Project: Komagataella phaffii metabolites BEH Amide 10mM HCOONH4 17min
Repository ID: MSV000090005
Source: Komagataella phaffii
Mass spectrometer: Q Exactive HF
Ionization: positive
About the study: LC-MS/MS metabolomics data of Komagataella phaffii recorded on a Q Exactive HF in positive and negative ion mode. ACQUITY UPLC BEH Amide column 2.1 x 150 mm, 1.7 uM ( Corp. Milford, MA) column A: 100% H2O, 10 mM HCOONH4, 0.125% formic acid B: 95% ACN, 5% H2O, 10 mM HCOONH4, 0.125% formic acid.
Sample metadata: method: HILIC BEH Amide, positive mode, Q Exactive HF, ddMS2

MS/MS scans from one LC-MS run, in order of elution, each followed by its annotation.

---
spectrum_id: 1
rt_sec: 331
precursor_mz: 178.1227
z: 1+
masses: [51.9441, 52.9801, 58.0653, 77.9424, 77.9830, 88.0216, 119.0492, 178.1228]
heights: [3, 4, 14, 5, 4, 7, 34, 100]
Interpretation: The ion is C11H16NO+.
Structure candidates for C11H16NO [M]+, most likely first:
  25% trimethyl(phenacyl)azanium, C[N+](C)(C)CC(=O)c1ccccc1
  11% (2-formylphenyl)methyl-trimethylazanium, C[N+](C)(C)Cc1ccccc1C=O
  5% trimethyl-(4-methylbenzoyl)azanium, Cc1ccc(C(=O)[N+](C)(C)C)cc1
  59% other
Assigned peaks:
  178.1228 = C11H16NO+ precursor
  119.0492 = C8H7O+ (C3H9N lost)
  58.0653 = C3H8N+ (C8H8O lost)

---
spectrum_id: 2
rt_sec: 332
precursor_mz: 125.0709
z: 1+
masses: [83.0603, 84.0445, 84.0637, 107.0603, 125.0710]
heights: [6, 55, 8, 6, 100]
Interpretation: The ion is C6H9N2O+.
Assigned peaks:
  125.0710 = C6H9N2O+ precursor
  107.0603 = C6H7N2+ (H2O lost)
  84.0445 = C4H6NO+ (C2H3N lost)
  83.0603 = C4H7N2+ (C2H2O lost)

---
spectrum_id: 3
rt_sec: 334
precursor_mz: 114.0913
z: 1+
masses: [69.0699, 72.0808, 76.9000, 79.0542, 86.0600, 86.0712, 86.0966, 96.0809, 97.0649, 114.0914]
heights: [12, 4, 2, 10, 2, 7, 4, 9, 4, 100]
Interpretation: The ion is C6H12NO+.
Assigned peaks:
  114.0914 = C6H12NO+ precursor
  97.0649 = C6H9O+ (NH3 lost)
  96.0809 = C6H10N+ (H2O lost)
  86.0966 = C5H12N+ (CO lost)
  86.0600 = C4H8NO+ (C2H4 lost)
  79.0542 = C6H7+ (H2O + NH3 lost)
  72.0808 = C4H10N+ (C2H2O lost)
  69.0699 = C5H9+ (CH3NO lost)

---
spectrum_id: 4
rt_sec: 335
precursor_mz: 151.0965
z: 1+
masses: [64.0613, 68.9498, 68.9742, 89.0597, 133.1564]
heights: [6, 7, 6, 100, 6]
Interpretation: Likely formula C6H14O4 ([M+H]+, ion C6H15O4+).
Structure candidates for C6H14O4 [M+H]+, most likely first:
  41% Triethylene glycol, OCCOCCOCCO
  59% other
Assigned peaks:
  89.0597 = C4H9O2+ (C2H6O2 lost)

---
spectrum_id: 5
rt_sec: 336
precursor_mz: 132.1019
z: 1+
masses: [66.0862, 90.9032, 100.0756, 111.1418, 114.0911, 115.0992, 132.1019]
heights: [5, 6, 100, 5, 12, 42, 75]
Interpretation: The ion is C6H14NO2+.
Assigned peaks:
  132.1019 = C6H14NO2+ precursor
  114.0911 = C6H12NO+ (H2O lost)
  100.0756 = C5H10NO+ (CH4O lost)

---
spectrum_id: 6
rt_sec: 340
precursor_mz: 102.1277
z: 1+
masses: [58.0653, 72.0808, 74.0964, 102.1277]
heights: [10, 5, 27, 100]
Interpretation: Likely formula C6H15N ([M+H]+, ion C6H16N+).
Structure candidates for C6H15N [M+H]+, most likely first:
  45% Triethylamine, CCN(CC)CC
  55% other
Assigned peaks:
  102.1277 = C6H16N+ precursor
  74.0964 = C4H12N+ (C2H4 lost)
  72.0808 = C4H10N+ (C2H6 lost)
  58.0653 = C3H8N+ (C3H8 lost)

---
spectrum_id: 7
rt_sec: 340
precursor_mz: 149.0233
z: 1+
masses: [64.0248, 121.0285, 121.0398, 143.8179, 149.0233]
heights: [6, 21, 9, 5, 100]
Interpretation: The ion is C8H5O3+.
Assigned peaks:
  149.0233 = C8H5O3+ precursor
  121.0285 = C7H5O2+ (CO lost)

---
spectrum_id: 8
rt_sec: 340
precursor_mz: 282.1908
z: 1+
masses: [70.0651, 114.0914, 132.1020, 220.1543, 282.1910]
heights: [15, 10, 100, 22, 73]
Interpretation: Likely formula C12H27NO6 ([M+H]+, ion C12H28NO6+).
Structure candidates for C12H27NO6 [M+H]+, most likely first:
  43% OCCOCCOCCOCCN(CCO)CCO
  10% OCCOCCNCCOCCOCCOCCO
  4% OCCNCCOCCOCCOCCOCCO
  3% 2-[2-[bis[2-(2-hydroxyethoxy)ethyl]amino]ethoxy]ethanol, OCCOCCN(CCOCCO)CCOCCO
  40% other
Assigned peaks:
  282.1910 = C12H28NO6+ precursor
  220.1543 = C10H22NO4+ (C2H6O2 lost)
  132.1020 = C6H14NO2+ (C6H14O4 lost)
  114.0914 = C6H12NO+ (C6H16O5 lost)
  70.0651 = C4H8N+

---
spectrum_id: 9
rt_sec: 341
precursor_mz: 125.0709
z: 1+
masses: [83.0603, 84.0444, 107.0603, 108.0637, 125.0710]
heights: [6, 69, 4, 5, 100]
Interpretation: The ion is C6H9N2O+.
Assigned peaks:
  125.0710 = C6H9N2O+ precursor
  107.0603 = C6H7N2+ (H2O lost)
  84.0444 = C4H6NO+ (C2H3N lost)
  83.0603 = C4H7N2+ (C2H2O lost)

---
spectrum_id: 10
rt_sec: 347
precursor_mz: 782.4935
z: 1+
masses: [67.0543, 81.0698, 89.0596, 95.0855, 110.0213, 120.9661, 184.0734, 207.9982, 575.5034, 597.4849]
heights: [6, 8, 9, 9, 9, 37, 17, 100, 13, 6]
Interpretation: Likely formula C40H74NO10P ([M+Na]+, ion C40H74NNaO10P+). Class: Glycerophospholipids.
Assigned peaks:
  575.5034 = C37H67O4+
  207.9982 = C3H8NNaO6P+
  110.0213 = C3H5NNaO2+
  95.0855 = C7H11+
  81.0698 = C6H9+
  67.0543 = C5H7+

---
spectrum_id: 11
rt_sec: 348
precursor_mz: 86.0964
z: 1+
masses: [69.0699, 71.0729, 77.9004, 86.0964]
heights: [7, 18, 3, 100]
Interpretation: The ion is C5H12N+. Possibly formed in the source.
Assigned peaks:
  86.0964 = C5H12N+ precursor
  69.0699 = C5H9+ (NH3 lost)

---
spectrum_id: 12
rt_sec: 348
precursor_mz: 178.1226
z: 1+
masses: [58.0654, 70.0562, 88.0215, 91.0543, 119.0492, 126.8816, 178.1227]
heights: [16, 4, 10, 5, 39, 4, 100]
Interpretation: The ion is C11H16NO+.
Structure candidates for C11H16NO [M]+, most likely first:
  17% (3-formylphenyl)methyl-trimethylazanium, C[N+](C)(C)Cc1cccc(C=O)c1
  17% (2-formylphenyl)methyl-trimethylazanium, C[N+](C)(C)Cc1ccccc1C=O
  16% trimethyl(phenacyl)azanium, C[N+](C)(C)CC(=O)c1ccccc1
  4% (4-formylphenyl)methyl-trimethylazanium, C[N+](C)(C)Cc1ccc(C=O)cc1
  46% other
Assigned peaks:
  178.1227 = C11H16NO+ precursor
  119.0492 = C8H7O+ (C3H9N lost)
  91.0543 = C7H7+ (C4H9NO lost)
  58.0654 = C3H8N+ (C8H8O lost)

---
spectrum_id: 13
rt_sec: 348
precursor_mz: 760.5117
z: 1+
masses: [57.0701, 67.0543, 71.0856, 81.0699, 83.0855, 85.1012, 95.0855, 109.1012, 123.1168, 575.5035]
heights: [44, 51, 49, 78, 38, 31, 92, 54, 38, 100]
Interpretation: PS 34:2, C40H74NO10P, [M+H]+; phosphatidylserine by its class-specific fragments.
Assigned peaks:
  575.5035 = C37H67O4+ (C3H8NO6P lost)
  123.1168 = C9H15+
  109.1012 = C8H13+
  95.0855 = C7H11+
  85.1012 = C6H13+
  83.0855 = C6H11+
  81.0699 = C6H9+
  71.0856 = C5H11+
  67.0543 = C5H7+
  57.0701 = C4H9+

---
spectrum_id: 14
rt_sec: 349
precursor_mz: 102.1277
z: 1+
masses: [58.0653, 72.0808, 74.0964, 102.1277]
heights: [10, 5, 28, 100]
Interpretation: Likely formula C6H15N ([M+H]+, ion C6H16N+). Class: Organonitrogen compounds.
Structure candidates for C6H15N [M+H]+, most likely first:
  45% Triethylamine, CCN(CC)CC
  55% other
Assigned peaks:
  102.1277 = C6H16N+ precursor
  74.0964 = C4H12N+ (C2H4 lost)
  72.0808 = C4H10N+ (C2H6 lost)
  58.0653 = C3H8N+ (C3H8 lost)

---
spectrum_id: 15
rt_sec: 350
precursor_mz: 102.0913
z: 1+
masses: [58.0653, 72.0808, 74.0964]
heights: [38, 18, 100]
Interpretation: The ion is C5H12NO+.
Assigned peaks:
  74.0964 = C4H12N+ (CO lost)
  72.0808 = C4H10N+ (CH2O lost)
  58.0653 = C3H8N+ (C2H4O lost)

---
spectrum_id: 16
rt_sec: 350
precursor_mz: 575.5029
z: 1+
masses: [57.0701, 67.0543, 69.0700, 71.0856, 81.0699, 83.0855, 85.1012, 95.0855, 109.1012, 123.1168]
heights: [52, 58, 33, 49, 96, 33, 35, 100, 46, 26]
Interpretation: The ion is C37H67O4+. Class: Glycerolipids.
Assigned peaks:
  123.1168 = C9H15+
  109.1012 = C8H13+
  95.0855 = C7H11+
  85.1012 = C6H13+
  83.0855 = C6H11+
  81.0699 = C6H9+
  71.0856 = C5H11+
  69.0700 = C5H9+
  67.0543 = C5H7+
  57.0701 = C4H9+

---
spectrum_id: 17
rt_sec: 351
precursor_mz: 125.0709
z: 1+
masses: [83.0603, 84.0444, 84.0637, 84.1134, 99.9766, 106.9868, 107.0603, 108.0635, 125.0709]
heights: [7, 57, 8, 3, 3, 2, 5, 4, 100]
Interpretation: The ion is C6H9N2O+.
Assigned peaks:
  125.0709 = C6H9N2O+ precursor
  107.0603 = C6H7N2+ (H2O lost)
  84.0444 = C4H6NO+ (C2H3N lost)
  83.0603 = C4H7N2+ (C2H2O lost)

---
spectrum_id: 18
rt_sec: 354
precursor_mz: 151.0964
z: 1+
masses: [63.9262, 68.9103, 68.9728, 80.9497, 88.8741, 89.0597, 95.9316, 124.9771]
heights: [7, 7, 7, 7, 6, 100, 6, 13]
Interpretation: Likely formula C6H14O4 ([M+H]+, ion C6H15O4+). Class: Organooxygen compounds.
Structure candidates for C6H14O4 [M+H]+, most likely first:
  49% Triethylene glycol, OCCOCCOCCO
  51% other
Assigned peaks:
  89.0597 = C4H9O2+ (C2H6O2 lost)

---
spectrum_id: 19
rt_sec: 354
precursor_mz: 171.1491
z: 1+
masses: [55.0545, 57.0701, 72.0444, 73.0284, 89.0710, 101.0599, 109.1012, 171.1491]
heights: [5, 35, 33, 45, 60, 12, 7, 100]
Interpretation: Likely formula C9H18N2O ([M+H]+, ion C9H19N2O+).
Structure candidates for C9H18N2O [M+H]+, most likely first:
  15% 3-Cyclohexyl-1,1-dimethylurea, CN(C)C(=O)NC1CCCCC1
  85% other
Assigned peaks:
  171.1491 = C9H19N2O+ precursor
  109.1012 = C8H13+ (CH6N2O lost)
  89.0710 = C3H9N2O+ (C6H10 lost)
  72.0444 = C3H6NO+ (C6H13N lost)
  57.0701 = C4H9+ (C5H10N2O lost)
  55.0545 = C4H7+ (C5H12N2O lost)

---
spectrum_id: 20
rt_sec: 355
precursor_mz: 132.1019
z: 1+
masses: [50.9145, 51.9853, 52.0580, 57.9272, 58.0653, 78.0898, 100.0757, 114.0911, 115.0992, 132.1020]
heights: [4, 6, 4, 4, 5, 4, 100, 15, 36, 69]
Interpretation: The ion is C6H14NO2+.
Assigned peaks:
  132.1020 = C6H14NO2+ precursor
  114.0911 = C6H12NO+ (H2O lost)
  100.0757 = C5H10NO+ (CH4O lost)
  58.0653 = C3H8N+ (C3H6O2 lost)

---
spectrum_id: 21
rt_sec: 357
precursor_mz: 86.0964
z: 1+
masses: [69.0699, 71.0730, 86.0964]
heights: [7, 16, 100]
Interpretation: The ion is C5H12N+.
Structure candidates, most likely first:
  14% n,n,n-trimethylethenaminium, C=C[N+](C)(C)C as [M]+
  7% 3-methylbut-1-en-1-amine, CC(C)C=CN as [M+H]+
  4% pent-3-en-2-amine, CC=CC(C)N as [M+H]+
  3% pentan-3-imine, CCC(=N)CC as [M+H]+
  72% other
Assigned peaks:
  86.0964 = C5H12N+ precursor
  69.0699 = C5H9+ (NH3 lost)

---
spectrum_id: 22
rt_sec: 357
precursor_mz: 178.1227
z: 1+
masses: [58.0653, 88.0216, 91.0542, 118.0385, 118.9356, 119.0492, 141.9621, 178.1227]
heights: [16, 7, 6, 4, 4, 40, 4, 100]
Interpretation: The ion is C11H16NO+.
Structure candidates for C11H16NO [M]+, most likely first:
  17% (3-formylphenyl)methyl-trimethylazanium, C[N+](C)(C)Cc1cccc(C=O)c1
  17% (2-formylphenyl)methyl-trimethylazanium, C[N+](C)(C)Cc1ccccc1C=O
  16% trimethyl(phenacyl)azanium, C[N+](C)(C)CC(=O)c1ccccc1
  4% (4-formylphenyl)methyl-trimethylazanium, C[N+](C)(C)Cc1ccc(C=O)cc1
  46% other
Assigned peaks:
  178.1227 = C11H16NO+ precursor
  119.0492 = C8H7O+ (C3H9N lost)
  91.0542 = C7H7+ (C4H9NO lost)
  58.0653 = C3H8N+ (C8H8O lost)

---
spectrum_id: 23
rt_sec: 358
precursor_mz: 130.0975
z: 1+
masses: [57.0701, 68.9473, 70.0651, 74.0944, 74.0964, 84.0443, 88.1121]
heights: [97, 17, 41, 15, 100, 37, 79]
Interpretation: Likely formula C5H11N3O ([M+H]+, ion C5H12N3O+).
Assigned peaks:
  84.0443 = C4H6NO+ (CH6N2 lost)
  74.0964 = C4H12N+ (CN2O lost)
  70.0651 = C4H8N+ (CH4N2O lost)
  57.0701 = C4H9+ (CH3N3O lost)

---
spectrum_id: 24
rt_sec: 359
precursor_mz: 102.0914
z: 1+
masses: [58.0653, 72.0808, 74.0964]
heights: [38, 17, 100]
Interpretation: The ion is C5H12NO+.
Assigned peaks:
  74.0964 = C4H12N+ (CO lost)
  72.0808 = C4H10N+ (CH2O lost)
  58.0653 = C3H8N+ (C2H4O lost)

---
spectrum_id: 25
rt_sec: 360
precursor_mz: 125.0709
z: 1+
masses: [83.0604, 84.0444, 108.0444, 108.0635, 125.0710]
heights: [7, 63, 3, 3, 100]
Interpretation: The ion is C6H9N2O+.
Assigned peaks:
  125.0710 = C6H9N2O+ precursor
  108.0444 = C6H6NO+ (NH3 lost)
  84.0444 = C4H6NO+ (C2H3N lost)
  83.0604 = C4H7N2+ (C2H2O lost)

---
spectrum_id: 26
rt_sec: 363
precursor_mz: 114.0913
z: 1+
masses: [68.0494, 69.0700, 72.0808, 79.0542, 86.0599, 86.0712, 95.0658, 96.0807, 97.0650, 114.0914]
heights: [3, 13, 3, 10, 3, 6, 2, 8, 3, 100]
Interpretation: The ion is C6H12NO+.
Assigned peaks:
  114.0914 = C6H12NO+ precursor
  97.0650 = C6H9O+ (NH3 lost)
  96.0807 = C6H10N+ (H2O lost)
  86.0599 = C4H8NO+ (C2H4 lost)
  79.0542 = C6H7+ (H2O + NH3 lost)
  72.0808 = C4H10N+ (C2H2O lost)
  69.0700 = C5H9+ (CH3NO lost)
  68.0494 = C4H6N+ (C2H6O lost)

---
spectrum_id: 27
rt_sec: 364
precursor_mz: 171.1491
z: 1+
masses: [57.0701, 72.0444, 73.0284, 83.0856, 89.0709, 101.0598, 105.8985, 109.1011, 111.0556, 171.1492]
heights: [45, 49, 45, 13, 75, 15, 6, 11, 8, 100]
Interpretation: Likely formula C9H18N2O ([M+H]+, ion C9H19N2O+).
Structure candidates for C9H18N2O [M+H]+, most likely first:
  15% 3-Cyclohexyl-1,1-dimethylurea, CN(C)C(=O)NC1CCCCC1
  85% other
Assigned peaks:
  171.1492 = C9H19N2O+ precursor
  109.1011 = C8H13+ (CH6N2O lost)
  89.0709 = C3H9N2O+ (C6H10 lost)
  83.0856 = C6H11+ (C3H8N2O lost)
  72.0444 = C3H6NO+ (C6H13N lost)
  57.0701 = C4H9+ (C5H10N2O lost)

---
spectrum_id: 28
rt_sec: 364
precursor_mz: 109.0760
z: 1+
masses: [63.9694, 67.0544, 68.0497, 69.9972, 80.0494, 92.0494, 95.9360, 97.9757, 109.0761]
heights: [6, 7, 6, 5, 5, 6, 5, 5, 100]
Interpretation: The ion is C6H9N2+.
Assigned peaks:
  109.0761 = C6H9N2+ precursor
  92.0494 = C6H6N+ (NH3 lost)
  80.0494 = C5H6N+ (CH3N lost)
  68.0497 = C4H6N+ (C2H3N lost)
  67.0544 = C5H7+ (CH2N2 lost)

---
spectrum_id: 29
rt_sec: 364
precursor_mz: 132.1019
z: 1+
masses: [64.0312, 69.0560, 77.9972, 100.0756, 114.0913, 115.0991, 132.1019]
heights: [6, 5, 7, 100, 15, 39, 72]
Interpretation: The ion is C6H14NO2+.
Assigned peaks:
  132.1019 = C6H14NO2+ precursor
  114.0913 = C6H12NO+ (H2O lost)
  100.0756 = C5H10NO+ (CH4O lost)

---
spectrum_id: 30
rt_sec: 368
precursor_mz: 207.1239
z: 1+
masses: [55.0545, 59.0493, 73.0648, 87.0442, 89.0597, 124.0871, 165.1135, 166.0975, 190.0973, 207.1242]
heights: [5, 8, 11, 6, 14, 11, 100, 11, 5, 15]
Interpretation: The ion is C10H15N4O+.
Assigned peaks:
  207.1242 = C10H15N4O+ precursor
  190.0973 = C10H12N3O+ (NH3 lost)
  166.0975 = C8H12N3O+ (C2H3N lost)
  165.1135 = C8H13N4+ (C2H2O lost)
  124.0871 = C6H10N3+ (C4H5NO lost)
  73.0648 = C4H9O+ (C6H6N4 lost)
  59.0493 = C3H7O+ (C7H8N4 lost)
  55.0545 = C4H7+ (C6H8N4O lost)

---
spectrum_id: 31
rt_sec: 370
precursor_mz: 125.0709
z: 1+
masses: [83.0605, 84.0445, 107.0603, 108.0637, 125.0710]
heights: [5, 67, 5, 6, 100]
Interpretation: The ion is C6H9N2O+.
Assigned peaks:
  125.0710 = C6H9N2O+ precursor
  107.0603 = C6H7N2+ (H2O lost)
  84.0445 = C4H6NO+ (C2H3N lost)
  83.0605 = C4H7N2+ (C2H2O lost)

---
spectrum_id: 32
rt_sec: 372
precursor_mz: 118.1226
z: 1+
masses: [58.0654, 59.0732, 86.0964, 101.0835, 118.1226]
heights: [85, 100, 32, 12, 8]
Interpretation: The ion is C6H16NO+.
Assigned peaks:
  118.1226 = C6H16NO+ precursor
  86.0964 = C5H12N+ (CH4O lost)
  58.0654 = C3H8N+ (C3H8O lost)

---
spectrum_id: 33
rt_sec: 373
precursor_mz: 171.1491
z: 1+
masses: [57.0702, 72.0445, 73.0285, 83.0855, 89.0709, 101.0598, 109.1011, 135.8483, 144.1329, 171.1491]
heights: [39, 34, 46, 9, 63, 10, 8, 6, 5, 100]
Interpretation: Likely formula C9H18N2O ([M+H]+, ion C9H19N2O+).
Structure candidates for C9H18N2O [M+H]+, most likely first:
  15% 3-Cyclohexyl-1,1-dimethylurea, CN(C)C(=O)NC1CCCCC1
  85% other
Assigned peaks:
  171.1491 = C9H19N2O+ precursor
  109.1011 = C8H13+ (CH6N2O lost)
  89.0709 = C3H9N2O+ (C6H10 lost)
  83.0855 = C6H11+ (C3H8N2O lost)
  72.0445 = C3H6NO+ (C6H13N lost)
  57.0702 = C4H9+ (C5H10N2O lost)

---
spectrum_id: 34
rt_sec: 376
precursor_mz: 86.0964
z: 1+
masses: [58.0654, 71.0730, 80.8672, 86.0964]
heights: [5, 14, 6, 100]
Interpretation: The ion is C5H12N+. Class: Organonitrogen compounds.
Structure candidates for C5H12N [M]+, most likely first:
  29% n,n,n-trimethylethenaminium, C=C[N+](C)(C)C
  5% 1,1-dimethylazetidin-1-ium, C[N+]1(C)CCC1
  66% other
Assigned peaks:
  86.0964 = C5H12N+ precursor
  58.0654 = C3H8N+ (C2H4 lost)

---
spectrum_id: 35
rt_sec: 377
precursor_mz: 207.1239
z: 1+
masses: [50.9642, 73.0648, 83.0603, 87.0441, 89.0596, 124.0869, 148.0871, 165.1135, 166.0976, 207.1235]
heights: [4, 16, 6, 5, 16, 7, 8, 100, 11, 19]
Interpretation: The ion is C10H15N4O+.
Assigned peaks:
  207.1235 = C10H15N4O+ precursor
  166.0976 = C8H12N3O+ (C2H3N lost)
  165.1135 = C8H13N4+ (C2H2O lost)
  148.0871 = C8H10N3+ (C2H5NO lost)
  124.0869 = C6H10N3+ (C4H5NO lost)
  83.0603 = C4H7N2+ (C6H8N2O lost)
  73.0648 = C4H9O+ (C6H6N4 lost)

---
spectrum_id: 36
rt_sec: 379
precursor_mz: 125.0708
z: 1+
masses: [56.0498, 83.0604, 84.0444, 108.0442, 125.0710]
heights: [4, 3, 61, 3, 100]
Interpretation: The ion is C6H9N2O+.
Assigned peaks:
  125.0710 = C6H9N2O+ precursor
  108.0442 = C6H6NO+ (NH3 lost)
  84.0444 = C4H6NO+ (C2H3N lost)
  83.0604 = C4H7N2+ (C2H2O lost)
  56.0498 = C3H6N+ (C3H3NO lost)

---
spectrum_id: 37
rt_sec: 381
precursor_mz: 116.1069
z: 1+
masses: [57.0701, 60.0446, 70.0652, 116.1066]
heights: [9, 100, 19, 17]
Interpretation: The ion is C6H14NO+. Class: Carboxylic acids and derivatives.
Assigned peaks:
  116.1066 = C6H14NO+ precursor
  70.0652 = C4H8N+ (C2H6O lost)
  60.0446 = C2H6NO+ (C4H8 lost)
  57.0701 = C4H9+ (C2H5NO lost)

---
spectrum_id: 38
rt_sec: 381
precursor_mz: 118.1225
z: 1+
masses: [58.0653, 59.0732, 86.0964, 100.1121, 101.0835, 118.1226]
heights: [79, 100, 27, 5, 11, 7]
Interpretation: The ion is C6H16NO+.
Assigned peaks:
  118.1226 = C6H16NO+ precursor
  100.1121 = C6H14N+ (H2O lost)
  86.0964 = C5H12N+ (CH4O lost)
  58.0653 = C3H8N+ (C3H8O lost)
